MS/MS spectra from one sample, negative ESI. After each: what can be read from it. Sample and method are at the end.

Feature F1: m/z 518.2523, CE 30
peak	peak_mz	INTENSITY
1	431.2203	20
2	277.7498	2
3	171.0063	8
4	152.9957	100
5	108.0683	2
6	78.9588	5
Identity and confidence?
[M-H]- of LPS 18:3, C24H42NO9P. Elutes at 1.7 min.
Peaks: 431.2203 C21H36O7P- (loss of C3H5NO2) | 171.0063 C3H8O6P- | 152.9957 C3H6O5P- | 78.9588 O3P-

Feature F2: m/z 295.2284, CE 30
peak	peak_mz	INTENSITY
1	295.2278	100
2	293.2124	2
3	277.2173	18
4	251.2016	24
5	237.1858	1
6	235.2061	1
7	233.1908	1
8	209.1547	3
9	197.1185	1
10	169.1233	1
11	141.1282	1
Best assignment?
Composition C18H31O3-; not identified further. Elutes at 1.8 min.
Peaks: 295.2278 C18H31O3- (precursor) | 277.2173 C18H29O2- (loss of H2O) | 251.2016 C16H27O2- (loss of C2H4O) | 209.1547 C13H21O2- (loss of C5H10O)

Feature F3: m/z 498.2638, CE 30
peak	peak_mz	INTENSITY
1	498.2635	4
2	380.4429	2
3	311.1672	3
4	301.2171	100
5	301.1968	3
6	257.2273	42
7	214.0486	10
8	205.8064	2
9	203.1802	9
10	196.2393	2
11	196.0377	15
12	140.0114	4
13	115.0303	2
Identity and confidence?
Lipid: LPE 20:5 (C25H42NO7P, [M-H]-). The chain is known only by its carbons and double bonds. Elutes at 1.8 min.
Peaks: 498.2635 C25H41NO7P- (precursor) | 301.2171 C20H29O2- | 257.2273 C19H29- | 214.0486 C5H13NO6P- | 203.1802 C15H23- | 196.0377 C5H11NO5P- | 140.0114 C2H7NO4P-

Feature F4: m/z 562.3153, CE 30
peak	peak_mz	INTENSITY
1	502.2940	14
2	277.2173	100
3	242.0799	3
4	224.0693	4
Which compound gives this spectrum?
lysophosphatidylcholine; LPC 18:3; C26H48NO7P; [M+HCOO]-. Elutes at 1.9 min.
Peaks: 502.2940 C25H45NO7P- (loss of C2H4O2) | 277.2173 C18H29O2- | 224.0693 C7H15NO5P-

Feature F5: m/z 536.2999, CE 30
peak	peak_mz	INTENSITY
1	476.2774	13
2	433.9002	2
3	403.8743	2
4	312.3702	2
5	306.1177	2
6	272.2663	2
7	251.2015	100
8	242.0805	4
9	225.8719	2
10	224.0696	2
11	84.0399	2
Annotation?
lysophosphatidylcholine; LPC 16:2; C24H46NO7P; [M+HCOO]-. Elutes at 1.6 min.
Peaks: 476.2774 C23H43NO7P- (loss of C2H4O2) | 251.2015 C16H27O2-

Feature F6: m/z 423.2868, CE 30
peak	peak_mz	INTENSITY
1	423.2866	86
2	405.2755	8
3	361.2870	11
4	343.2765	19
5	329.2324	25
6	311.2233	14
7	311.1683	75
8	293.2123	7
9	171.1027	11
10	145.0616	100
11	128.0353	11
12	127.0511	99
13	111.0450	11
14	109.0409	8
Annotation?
Ion C23H39N2O5-, likely [M-H]- of C23H40N2O5; structure open. Likely class: Carboxylic acids and derivatives. Elutes at 1.6 min.
Peaks: 423.2866 C23H39N2O5- (precursor) | 405.2755 C23H37N2O4- (loss of H2O) | 361.2870 C22H37N2O2- (loss of CH2O3) | 343.2765 C22H35N2O- (loss of CH4O4) | 329.2324 C18H33O5- (loss of C5H6N2) | 311.2233 C18H31O4- | 293.2123 C18H29O3- | 171.1027 C9H15O3- | 145.0616 C5H9N2O3- | 128.0353 C5H6NO3- | 127.0511 C5H7N2O2- | 111.0450 C6H7O2- | 109.0409 C5H5N2O-

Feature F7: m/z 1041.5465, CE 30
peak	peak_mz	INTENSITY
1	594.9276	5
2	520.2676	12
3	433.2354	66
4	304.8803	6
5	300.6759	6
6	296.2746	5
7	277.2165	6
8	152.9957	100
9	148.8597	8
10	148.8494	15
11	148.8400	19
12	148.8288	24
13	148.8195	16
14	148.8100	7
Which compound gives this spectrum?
Composition C48H87N2O18P2-; not identified further. Likely class: Glycerophospholipids. Another ion of the same compound would help confirm this. Elutes at 1.8 min.
Peaks: 277.2165 C18H29O2- | 152.9957 C3H6O5P-

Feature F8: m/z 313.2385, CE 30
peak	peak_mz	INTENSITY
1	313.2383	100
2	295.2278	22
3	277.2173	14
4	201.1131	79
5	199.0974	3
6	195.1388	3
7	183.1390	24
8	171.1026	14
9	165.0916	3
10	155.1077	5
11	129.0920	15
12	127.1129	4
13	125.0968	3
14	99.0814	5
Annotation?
Ion C18H33O4-, likely [M-H]- of C18H34O4; structure open. Likely class: Fatty Acyls. Elutes at 1.8 min.
Peaks: 313.2383 C18H33O4- (precursor) | 295.2278 C18H31O3- (loss of H2O) | 277.2173 C18H29O2- (loss of 2 H2O) | 201.1131 C10H17O4- | 195.1388 C12H19O2- | 183.1390 C11H19O2- | 171.1026 C9H15O3- | 155.1077 C9H15O2- | 129.0920 C7H13O2- | 127.1129 C8H15O- | 99.0814 C6H11O-

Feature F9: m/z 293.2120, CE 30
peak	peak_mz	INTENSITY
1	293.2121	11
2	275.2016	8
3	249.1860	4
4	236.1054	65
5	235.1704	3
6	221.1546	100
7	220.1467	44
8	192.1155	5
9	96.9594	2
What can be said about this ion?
Ion C18H29O3-, likely [M-H]- of C18H30O3; structure open. Elutes at 1.7 min.
Peaks: 293.2121 C18H29O3- (precursor) | 275.2016 C18H27O2- (loss of H2O) | 249.1860 C16H25O2- (loss of C2H4O) | 221.1546 C14H21O2- (loss of C4H8O) | 220.1467 C14H20O2-•

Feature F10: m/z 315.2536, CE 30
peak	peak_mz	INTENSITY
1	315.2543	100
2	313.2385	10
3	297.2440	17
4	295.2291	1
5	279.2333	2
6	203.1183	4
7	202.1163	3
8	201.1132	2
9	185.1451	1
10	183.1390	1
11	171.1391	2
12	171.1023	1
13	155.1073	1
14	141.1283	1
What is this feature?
Level 3: C18H36O4 | [M-H]- | 9,10-Dihydroxystearic acid or isomer | CCCCCCCCC(O)C(O)CCCCCCCC(=O)O Chain, branch and double-bond positions are not determined. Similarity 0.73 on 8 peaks. Elutes at 1.6 min.
Peaks: 315.2543 C18H35O4- (precursor) | 297.2440 C18H33O3- (loss of H2O) | 279.2333 C18H31O2- (loss of 2 H2O) | 201.1132 C10H17O4- | 171.1391 C10H19O2- | 171.1023 C9H15O3- | 155.1073 C9H15O2- | 141.1283 C9H17O-

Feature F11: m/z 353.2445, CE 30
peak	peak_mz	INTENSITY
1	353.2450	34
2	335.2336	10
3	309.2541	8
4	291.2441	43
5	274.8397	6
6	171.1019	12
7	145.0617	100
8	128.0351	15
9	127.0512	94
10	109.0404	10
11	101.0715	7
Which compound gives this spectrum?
Composition C19H33N2O4-; not identified further. Possibly formed in the source. Elutes at 1.6 min.
Peaks: 353.2450 C19H33N2O4- (precursor) | 335.2336 C19H31N2O3- (loss of H2O) | 309.2541 C18H33N2O2- (loss of CO2) | 291.2441 C18H31N2O- (loss of CH2O3) | 171.1019 C9H15O3- | 145.0617 C5H9N2O3- | 128.0351 C5H6NO3- | 127.0512 C5H7N2O2- | 109.0404 C5H5N2O- | 101.0715 C4H9N2O-

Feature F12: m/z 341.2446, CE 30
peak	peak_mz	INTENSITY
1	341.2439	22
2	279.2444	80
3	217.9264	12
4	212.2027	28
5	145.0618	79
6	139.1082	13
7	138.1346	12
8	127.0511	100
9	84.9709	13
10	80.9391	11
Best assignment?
Ion C18H33N2O4-, likely [M-H]- of C18H34N2O4; structure open. Likely class: Carboxylic acids and derivatives. Elutes at 1.6 min.
Peaks: 341.2439 C18H33N2O4- (precursor) | 279.2444 C17H31N2O- (loss of CH2O3) | 212.2027 C13H26NO- | 145.0618 C5H9N2O3- | 127.0511 C5H7N2O2-
Structure candidates for C18H34N2O4 [M-H]-, most likely first: 5-amino-5-oxo-2-(tridecanoylamino)pentanoic acid, CCCCCCCCCCCCC(=O)NC(CCC(N)=O)C(=O)O (in silico) (0.15) | none of these (0.85)

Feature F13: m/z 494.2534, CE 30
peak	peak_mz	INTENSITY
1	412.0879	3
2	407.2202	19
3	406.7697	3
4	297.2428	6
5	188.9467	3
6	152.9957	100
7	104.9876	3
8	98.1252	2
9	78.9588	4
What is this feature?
Composition C22H41NO9P-; not identified further. Elutes at 1.8 min.
Peaks: 407.2202 C19H36O7P- (loss of C3H5NO2) | 297.2428 C18H33O3- | 152.9957 C3H6O5P- | 78.9588 O3P-

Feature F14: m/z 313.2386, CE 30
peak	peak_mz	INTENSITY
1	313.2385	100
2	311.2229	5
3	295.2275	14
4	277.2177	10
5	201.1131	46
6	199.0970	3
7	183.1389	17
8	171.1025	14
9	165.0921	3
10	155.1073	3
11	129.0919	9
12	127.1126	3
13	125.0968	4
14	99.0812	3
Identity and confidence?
Ion C18H33O4-, likely [M-H]- of C18H34O4; structure open. Elutes at 1.9 min.
Peaks: 313.2385 C18H33O4- (precursor) | 295.2275 C18H31O3- (loss of H2O) | 277.2177 C18H29O2- (loss of 2 H2O) | 201.1131 C10H17O4- | 199.0970 C10H15O4- | 183.1389 C11H19O2- | 171.1025 C9H15O3- | 165.0921 C10H13O2- | 155.1073 C9H15O2- | 129.0919 C7H13O2- | 127.1126 C8H15O- | 125.0968 C8H13O- | 99.0812 C6H11O-

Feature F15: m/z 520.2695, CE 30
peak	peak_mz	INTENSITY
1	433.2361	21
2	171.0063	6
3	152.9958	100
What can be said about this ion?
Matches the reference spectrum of LPS 18:2: C24H44NO9P, ion [M-H]-. Elutes at 1.9 min.
Peaks: 433.2361 C21H38O7P- (loss of C3H5NO2) | 171.0063 C3H8O6P- | 152.9958 C3H6O5P-

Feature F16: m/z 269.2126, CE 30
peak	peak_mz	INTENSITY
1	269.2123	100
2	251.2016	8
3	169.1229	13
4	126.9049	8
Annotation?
Composition C16H29O3-; not identified further. Elutes at 1.7 min.
Peaks: 269.2123 C16H29O3- (precursor) | 251.2016 C16H27O2- (loss of H2O) | 169.1229 C10H17O2-

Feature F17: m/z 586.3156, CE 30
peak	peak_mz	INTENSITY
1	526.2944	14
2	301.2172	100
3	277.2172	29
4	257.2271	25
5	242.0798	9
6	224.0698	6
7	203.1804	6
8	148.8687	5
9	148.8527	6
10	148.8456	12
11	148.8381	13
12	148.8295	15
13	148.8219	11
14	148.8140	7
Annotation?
Level 3: LPC 20:5 | C28H48NO7P | [M+HCOO]-. Double-bond position and branching are not determined. Elutes at 1.8 min.
Peaks: 526.2944 C27H45NO7P- (loss of C2H4O2) | 301.2172 C20H29O2- | 277.2172 C18H29O2- | 257.2271 C19H29- | 242.0798 C7H17NO6P- | 224.0698 C7H15NO5P- | 203.1804 C15H23-

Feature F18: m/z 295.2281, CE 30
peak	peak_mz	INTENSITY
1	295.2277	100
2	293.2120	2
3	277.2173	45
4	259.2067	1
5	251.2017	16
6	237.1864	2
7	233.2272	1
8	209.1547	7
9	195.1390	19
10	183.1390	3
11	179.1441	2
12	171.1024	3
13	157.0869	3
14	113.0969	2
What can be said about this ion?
Composition C18H31O3-; not identified further. Elutes at 1.9 min.
Peaks: 295.2277 C18H31O3- (precursor) | 277.2173 C18H29O2- (loss of H2O) | 251.2017 C16H27O2- (loss of C2H4O) | 237.1864 C15H25O2- (loss of C3H6O) | 209.1547 C13H21O2- (loss of C5H10O) | 195.1390 C12H19O2- | 183.1390 C11H19O2- | 171.1024 C9H15O3- | 157.0869 C8H13O3-

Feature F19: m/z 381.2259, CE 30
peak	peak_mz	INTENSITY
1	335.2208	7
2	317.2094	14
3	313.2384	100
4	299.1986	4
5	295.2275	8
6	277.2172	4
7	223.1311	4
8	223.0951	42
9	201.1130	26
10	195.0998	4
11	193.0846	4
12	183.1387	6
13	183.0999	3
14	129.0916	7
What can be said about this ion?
Composition C19H34NaO6-; not identified further. Another ion of the same compound would help confirm this. Elutes at 1.6 min.
Peaks: 335.2208 C18H32NaO4- (loss of CH2O2) | 317.2094 C18H30NaO3- (loss of CH2O2 + H2O) | 313.2384 C18H33O4- (loss of CHNaO2) | 295.2275 C18H31O3- (loss of CH3NaO3) | 223.0951 C10H16NaO4- | 201.1130 C10H17O4- | 195.0998 C9H16NaO3- | 183.1387 C11H19O2- | 129.0916 C7H13O2-

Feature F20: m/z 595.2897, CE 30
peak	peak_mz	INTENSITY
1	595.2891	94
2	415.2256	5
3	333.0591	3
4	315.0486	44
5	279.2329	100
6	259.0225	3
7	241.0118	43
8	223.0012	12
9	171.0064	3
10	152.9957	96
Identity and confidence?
[M-H]- of LPI 18:2, C27H49O12P (rule-based lipid annotation). Elutes at 1.8 min.
Peaks: 595.2891 C27H48O12P- (precursor) | 415.2256 C21H36O6P- | 315.0486 C9H16O10P- | 279.2329 C18H31O2- | 241.0118 C6H10O8P- | 223.0012 C6H8O7P- | 152.9957 C3H6O5P-

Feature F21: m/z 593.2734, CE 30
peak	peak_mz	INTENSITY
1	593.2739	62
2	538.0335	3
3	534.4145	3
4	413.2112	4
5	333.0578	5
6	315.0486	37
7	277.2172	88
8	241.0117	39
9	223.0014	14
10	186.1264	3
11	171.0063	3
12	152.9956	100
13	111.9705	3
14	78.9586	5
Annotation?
Lipid: LPI 18:3 (C27H47O12P, [M-H]-). The chain is known only by its carbons and double bonds. Elutes at 1.7 min.
Peaks: 593.2739 C27H46O12P- (precursor) | 333.0578 C9H18O11P- | 315.0486 C9H16O10P- | 277.2172 C18H29O2- | 241.0117 C6H10O8P- | 223.0014 C6H8O7P- | 152.9956 C3H6O5P- | 78.9586 O3P-

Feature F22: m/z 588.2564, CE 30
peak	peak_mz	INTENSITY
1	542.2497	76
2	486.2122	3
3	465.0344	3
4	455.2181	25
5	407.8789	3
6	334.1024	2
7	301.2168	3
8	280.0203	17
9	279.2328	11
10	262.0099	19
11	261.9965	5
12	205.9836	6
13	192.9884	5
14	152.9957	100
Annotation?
Composition C25H44NNaO11P-; not identified further. Another ion of the same compound would help confirm this. Elutes at 1.8 min.
Peaks: 542.2497 C24H42NNaO9P- (loss of CH2O2) | 280.0203 C6H12NNaO8P- | 279.2328 C18H31O2- | 262.0099 C6H10NNaO7P- | 205.9836 C3H6NNaO6P- | 192.9884 C3H7NaO6P-

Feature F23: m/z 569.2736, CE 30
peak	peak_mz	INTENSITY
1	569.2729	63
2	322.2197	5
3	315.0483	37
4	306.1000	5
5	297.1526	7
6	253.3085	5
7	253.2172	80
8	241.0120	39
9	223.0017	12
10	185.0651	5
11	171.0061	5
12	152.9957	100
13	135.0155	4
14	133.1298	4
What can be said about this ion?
Lipid: LPI 16:1 (C25H47O12P, [M-H]-). Elutes at 1.6 min.
Peaks: 569.2729 C25H46O12P- (precursor) | 315.0483 C9H16O10P- | 253.2172 C16H29O2- | 241.0120 C6H10O8P- | 223.0017 C6H8O7P- | 171.0061 C3H8O6P- | 152.9957 C3H6O5P-

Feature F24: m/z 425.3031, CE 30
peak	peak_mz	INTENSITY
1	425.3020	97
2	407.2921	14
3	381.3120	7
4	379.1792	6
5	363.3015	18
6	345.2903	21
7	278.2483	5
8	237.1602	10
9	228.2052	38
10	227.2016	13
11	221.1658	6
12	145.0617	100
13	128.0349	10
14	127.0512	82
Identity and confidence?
Ion C23H41N2O5-, likely [M-H]- of C23H42N2O5; structure open. Elutes at 1.8 min.
Peaks: 425.3020 C23H41N2O5- (precursor) | 407.2921 C23H39N2O4- (loss of H2O) | 381.3120 C22H41N2O3- (loss of CO2) | 363.3015 C22H39N2O2- (loss of CH2O3) | 345.2903 C22H37N2O- (loss of CH4O4) | 278.2483 C18H32NO- | 237.1602 C13H21N2O2- | 227.2016 C14H27O2- | 221.1658 C13H21N2O- | 145.0617 C5H9N2O3- | 128.0349 C5H6NO3- | 127.0512 C5H7N2O2-
Structure candidates for C23H42N2O5 [M-H]-, most likely first: CCCCCCCCC1OC1CCCCCCCC(=O)NC(CCC(N)=O)C(=O)O (in silico) (0.06) | none of these (0.94)

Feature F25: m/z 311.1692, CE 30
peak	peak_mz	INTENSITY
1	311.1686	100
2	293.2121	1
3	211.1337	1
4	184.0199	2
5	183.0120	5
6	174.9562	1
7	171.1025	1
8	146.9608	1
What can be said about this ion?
Ion C17H27O3S-, likely [M-H]- of C17H28O3S; structure open. Elutes at 1.9 min.
Peaks: 311.1686 C17H27O3S- (precursor) | 211.1337 C12H19O3- | 184.0199 C8H8O3S-• | 183.0120 C8H7O3S- | 171.1025 C9H15O3-
Structure candidates for C17H28O3S [M-H]-, most likely first: 4-undecan-2-ylbenzenesulfonic acid, CCCCCCCCCC(C)c1ccc(S(=O)(=O)O)cc1 (0.08) | 4-undecan-3-ylbenzenesulfonic acid, CCCCCCCCC(CC)c1ccc(S(=O)(=O)O)cc1 (0.06) | none of these (0.86)

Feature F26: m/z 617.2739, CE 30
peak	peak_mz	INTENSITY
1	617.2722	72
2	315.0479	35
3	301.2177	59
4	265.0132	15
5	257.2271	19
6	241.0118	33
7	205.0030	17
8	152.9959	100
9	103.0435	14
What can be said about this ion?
Lipid: LPI 20:5 (C29H47O12P, [M-H]-). The chain is known only by its carbons and double bonds. Elutes at 1.6 min.
Peaks: 617.2722 C29H46O12P- (precursor) | 315.0479 C9H16O10P- | 301.2177 C20H29O2- | 257.2271 C19H29- | 241.0118 C6H10O8P- | 152.9959 C3H6O5P-

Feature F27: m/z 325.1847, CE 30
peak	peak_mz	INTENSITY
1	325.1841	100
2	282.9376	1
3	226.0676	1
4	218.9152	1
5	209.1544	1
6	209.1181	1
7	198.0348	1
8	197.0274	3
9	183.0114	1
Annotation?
Ion C18H29O3S-, likely [M-H]- of C18H30O3S; structure open. Elutes at 1.7 min.
Peaks: 325.1841 C18H29O3S- (precursor) | 226.0676 C11H14O3S-• | 209.1544 C13H21O2- | 209.1181 C12H17O3- | 198.0348 C9H10O3S-• | 197.0274 C9H9O3S- | 183.0114 C8H7O3S-
Structure candidates for C18H30O3S [M-H]-, most likely first: 4-dodecan-3-ylbenzenesulfonic acid, CCCCCCCCCC(CC)c1ccc(S(=O)(=O)O)cc1 (0.28) | none of these (0.72)

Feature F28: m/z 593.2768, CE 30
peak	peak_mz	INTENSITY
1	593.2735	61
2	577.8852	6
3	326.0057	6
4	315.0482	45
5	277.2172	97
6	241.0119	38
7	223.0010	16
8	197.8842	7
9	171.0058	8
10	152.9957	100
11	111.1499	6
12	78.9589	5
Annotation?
Lipid: LPI 18:3 (C27H47O12P, [M-H]-). The chain is known only by its carbons and double bonds. Elutes at 1.8 min.
Peaks: 593.2735 C27H46O12P- (precursor) | 315.0482 C9H16O10P- | 277.2172 C18H29O2- | 241.0119 C6H10O8P- | 223.0010 C6H8O7P- | 171.0058 C3H8O6P- | 152.9957 C3H6O5P- | 78.9589 O3P-

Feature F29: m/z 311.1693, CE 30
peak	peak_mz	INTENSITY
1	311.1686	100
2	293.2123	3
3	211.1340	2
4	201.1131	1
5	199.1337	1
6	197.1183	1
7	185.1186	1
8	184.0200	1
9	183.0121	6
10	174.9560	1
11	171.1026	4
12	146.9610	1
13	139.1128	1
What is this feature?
Ion C17H27O3S-, likely [M-H]- of C17H28O3S; structure open. Elutes at 1.6 min.
Peaks: 311.1686 C17H27O3S- (precursor) | 211.1340 C12H19O3- | 199.1337 C11H19O3- | 197.1183 C11H17O3- | 185.1186 C10H17O3- | 184.0200 C8H8O3S-• | 183.0121 C8H7O3S- | 171.1026 C9H15O3- | 139.1128 C9H15O-
Structure candidates for C17H28O3S [M-H]-, most likely first: 4-undecan-2-ylbenzenesulfonic acid, CCCCCCCCCC(C)c1ccc(S(=O)(=O)O)cc1 (0.08) | 4-undecan-3-ylbenzenesulfonic acid, CCCCCCCCC(CC)c1ccc(S(=O)(=O)O)cc1 (0.06) | none of these (0.86)

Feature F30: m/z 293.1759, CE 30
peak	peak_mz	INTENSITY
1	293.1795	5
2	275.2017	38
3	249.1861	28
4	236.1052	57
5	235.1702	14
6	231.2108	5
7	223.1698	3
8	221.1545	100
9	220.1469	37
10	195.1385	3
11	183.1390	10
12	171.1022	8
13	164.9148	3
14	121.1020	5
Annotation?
Composition C17H25O4-; not identified further. Elutes at 1.6 min.
Peaks: 249.1861 C16H25O2- (loss of CO2) | 236.1052 C13H16O4-• | 235.1702 C15H23O2- (loss of C2H2O2) | 221.1545 C14H21O2- (loss of C3H4O2) | 220.1469 C14H20O2-• | 183.1390 C11H19O2- | 171.1022 C9H15O3- | 121.1020 C9H13-
Structure candidates for C17H26O4 [M-H]-, most likely first: CC(C)(C)C1=CC(O)(CCC(=O)O)C=C(C(C)(C)C)C1=O (0.09) | (3,5-ditert-butyl-4-hydroxyphenyl) 3-hydroxypropanoate, CC(C)(C)c1cc(OC(=O)CCO)cc(C(C)(C)C)c1O (0.05) | none of these (0.86)

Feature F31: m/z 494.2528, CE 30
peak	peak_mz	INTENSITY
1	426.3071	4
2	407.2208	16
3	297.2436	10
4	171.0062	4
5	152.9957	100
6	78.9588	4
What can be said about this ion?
[M-H]- of LPS 16:1, C22H42NO9P. Elutes at 1.6 min.
Peaks: 407.2208 C19H36O7P- (loss of C3H5NO2) | 297.2436 C18H33O3- | 152.9957 C3H6O5P-

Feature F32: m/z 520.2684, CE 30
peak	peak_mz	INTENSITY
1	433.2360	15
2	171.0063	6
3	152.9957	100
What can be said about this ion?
Composition C24H43NO9P-; not identified further. Likely class: Glycerophospholipids. Elutes at 1.6 min.
Peaks: 433.2360 C21H38O7P- (loss of C3H5NO2) | 171.0063 C3H8O6P- | 152.9957 C3H6O5P-

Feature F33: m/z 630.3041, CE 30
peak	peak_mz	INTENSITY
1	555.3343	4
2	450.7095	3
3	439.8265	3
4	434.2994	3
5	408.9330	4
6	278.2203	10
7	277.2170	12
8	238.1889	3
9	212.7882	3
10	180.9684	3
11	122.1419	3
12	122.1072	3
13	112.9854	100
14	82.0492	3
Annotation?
Composition C28H50NNaO11P-; not identified further. Another ion of the same compound would help confirm this. Elutes at 1.8 min.
Peaks: 277.2170 C18H29O2- | 112.9854 C2H2NaO4-

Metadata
Species: Helicoverpa armigera
Acquired on: Thermo Fusion Tribrid Orbitrap
Sample: time: early response (0.5-6 h); material: whole larvae; method: negative mode; medium: artificial diet; treatment: artificial diet with rCanPI-7 protease inhibitor; sample source: Early
Dataset: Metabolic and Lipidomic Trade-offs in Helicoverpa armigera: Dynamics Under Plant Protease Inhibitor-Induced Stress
